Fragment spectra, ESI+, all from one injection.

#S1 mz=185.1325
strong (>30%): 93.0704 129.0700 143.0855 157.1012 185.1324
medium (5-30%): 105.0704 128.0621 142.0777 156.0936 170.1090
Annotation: Peaks explained: 157.1012 C12H13+, 143.0855 C11H11+, 129.0700 C10H9+. The ion is C14H17+. Energy setting: 27.5.

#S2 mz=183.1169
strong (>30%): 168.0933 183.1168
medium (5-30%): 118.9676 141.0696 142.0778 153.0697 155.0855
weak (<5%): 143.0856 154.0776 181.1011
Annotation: Fragment formulas: 155.0855 C12H11+, 153.0697 C12H9+, 143.0856 C11H11+, 141.0696 C11H9+. The ion is C14H15+. Energy setting: 27.5.

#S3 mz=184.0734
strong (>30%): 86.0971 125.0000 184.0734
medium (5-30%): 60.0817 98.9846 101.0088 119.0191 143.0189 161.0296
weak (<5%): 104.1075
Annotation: Phosphocholine, C5H15NO4P, [M]+, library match (level 2). SMILES C[N+](C)(C)CCOP(=O)(O)O. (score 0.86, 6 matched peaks). Energy setting: 27.5.

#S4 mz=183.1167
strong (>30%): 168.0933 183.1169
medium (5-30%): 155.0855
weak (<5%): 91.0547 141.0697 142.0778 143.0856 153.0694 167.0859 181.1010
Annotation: The ion is C14H15+. Energy setting: 27.5.

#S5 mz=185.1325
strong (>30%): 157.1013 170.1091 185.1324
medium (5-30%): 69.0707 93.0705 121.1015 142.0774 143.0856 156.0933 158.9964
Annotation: Fragment formulas: 157.1013 C12H13+, 143.0856 C11H11+. The ion is C14H17+. Energy setting: 27.5.

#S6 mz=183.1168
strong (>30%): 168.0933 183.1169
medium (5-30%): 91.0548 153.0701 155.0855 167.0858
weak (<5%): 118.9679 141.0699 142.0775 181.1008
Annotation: The ion is C14H15+. Energy setting: 27.5.

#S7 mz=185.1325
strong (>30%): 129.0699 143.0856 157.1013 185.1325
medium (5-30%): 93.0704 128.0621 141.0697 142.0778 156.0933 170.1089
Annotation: The ion is C14H17+. Energy setting: 27.5.
Ranked candidates: Chamazulene, CCc1ccc(C)c2ccc(C)c-2c1 as [M+H]+: 0.30; CC1=CC2=C(C)C3(CC3)C(C)C(O)C2=C1 as [M+H-H2O]+: 0.04; something else: 0.66

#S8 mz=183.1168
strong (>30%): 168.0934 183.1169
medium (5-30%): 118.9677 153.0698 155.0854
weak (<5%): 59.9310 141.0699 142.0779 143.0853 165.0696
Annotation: The ion is C14H15+. Energy setting: 27.5.
Ranked candidates for C14H16O [M+H-H2O]+: 2-(4-methylnaphthalen-1-yl)propan-2-ol, Cc1ccc(C(C)(C)O)c2ccccc12: 0.06; 2-(4-methylnaphthalen-1-yl)propan-1-ol, Cc1ccc(C(C)CO)c2ccccc12: 0.05; something else: 0.89

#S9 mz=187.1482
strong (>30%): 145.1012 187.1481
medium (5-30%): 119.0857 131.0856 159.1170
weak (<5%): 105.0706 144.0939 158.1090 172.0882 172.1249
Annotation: The ion is C14H19+. Energy setting: 27.5.

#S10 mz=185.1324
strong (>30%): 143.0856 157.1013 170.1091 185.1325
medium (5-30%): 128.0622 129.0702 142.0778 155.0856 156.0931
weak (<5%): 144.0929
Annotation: Fragments: 157.1013 C12H13+, 155.0856 C12H11+, 143.0856 C11H11+, 129.0702 C10H9+. The ion is C14H17+. Energy setting: 27.5.

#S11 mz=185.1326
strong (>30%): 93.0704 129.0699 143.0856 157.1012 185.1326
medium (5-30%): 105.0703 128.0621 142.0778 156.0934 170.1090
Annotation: The ion is C14H17+. Energy setting: 27.5.

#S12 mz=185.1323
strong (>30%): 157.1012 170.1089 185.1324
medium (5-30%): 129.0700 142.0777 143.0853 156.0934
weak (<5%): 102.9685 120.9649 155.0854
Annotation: Main product ions: 157.1012 C12H13+, 143.0853 C11H11+, 129.0700 C10H9+. The ion is C14H17+. Energy setting: 27.5.
Ranked candidates: Chamazulene, CCc1ccc(C)c2ccc(C)c-2c1 as [M+H]+: 0.30; CC1=CC2=C(C)C3(CC3)C(C)C(O)C2=C1 as [M+H-H2O]+: 0.04; something else: 0.66

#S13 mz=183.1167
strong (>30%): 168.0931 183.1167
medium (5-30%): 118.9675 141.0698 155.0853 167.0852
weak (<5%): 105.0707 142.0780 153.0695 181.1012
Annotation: The ion is C14H15+. Energy setting: 27.5.

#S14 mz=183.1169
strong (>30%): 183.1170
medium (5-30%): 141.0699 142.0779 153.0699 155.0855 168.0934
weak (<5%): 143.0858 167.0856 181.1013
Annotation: Fragment formulas: 155.0855 C12H11+, 153.0699 C12H9+, 143.0858 C11H11+, 141.0699 C11H9+. The ion is C14H15+. Energy setting: 27.5.

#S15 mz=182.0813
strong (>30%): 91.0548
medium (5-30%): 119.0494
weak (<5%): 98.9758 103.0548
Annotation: Peaks explained: 119.0494 C8H7O+, 91.0548 C7H7+. The ion is C9H12NO3+. Energy setting: 27.5.

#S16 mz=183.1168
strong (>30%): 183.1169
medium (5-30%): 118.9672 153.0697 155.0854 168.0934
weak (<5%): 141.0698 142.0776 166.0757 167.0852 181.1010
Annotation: Assigned ions: 167.0852 C13H11+, 155.0854 C12H11+, 153.0697 C12H9+, 141.0698 C11H9+. The ion is C14H15+. Energy setting: 27.5.

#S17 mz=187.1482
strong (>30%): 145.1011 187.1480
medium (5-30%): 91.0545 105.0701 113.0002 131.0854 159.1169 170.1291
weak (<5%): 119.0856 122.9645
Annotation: The ion is C14H19+. Energy setting: 27.5.

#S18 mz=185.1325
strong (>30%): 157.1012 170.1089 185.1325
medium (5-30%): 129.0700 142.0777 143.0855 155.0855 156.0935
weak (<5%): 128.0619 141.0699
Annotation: Fragments: 157.1012 C12H13+, 155.0855 C12H11+, 143.0855 C11H11+, 129.0700 C10H9+. The ion is C14H17+. Energy setting: 27.5.

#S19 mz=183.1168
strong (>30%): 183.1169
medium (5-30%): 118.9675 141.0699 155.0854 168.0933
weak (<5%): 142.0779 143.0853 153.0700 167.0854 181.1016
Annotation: The ion is C14H15+. Energy setting: 27.5.

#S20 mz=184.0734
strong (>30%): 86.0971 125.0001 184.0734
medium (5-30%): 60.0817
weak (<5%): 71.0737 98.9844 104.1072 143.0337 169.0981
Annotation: C5H15NO4P, seen as [M]+. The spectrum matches Phosphocholine, C[N+](C)(C)CCOP(=O)(O)O (MSI level 2). Stereochemistry is not determined. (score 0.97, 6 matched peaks). Energy setting: 27.5.

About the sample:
Source given for the study: Taxus wallichiana var. chinensis
Instrument: Q Exactive
Title: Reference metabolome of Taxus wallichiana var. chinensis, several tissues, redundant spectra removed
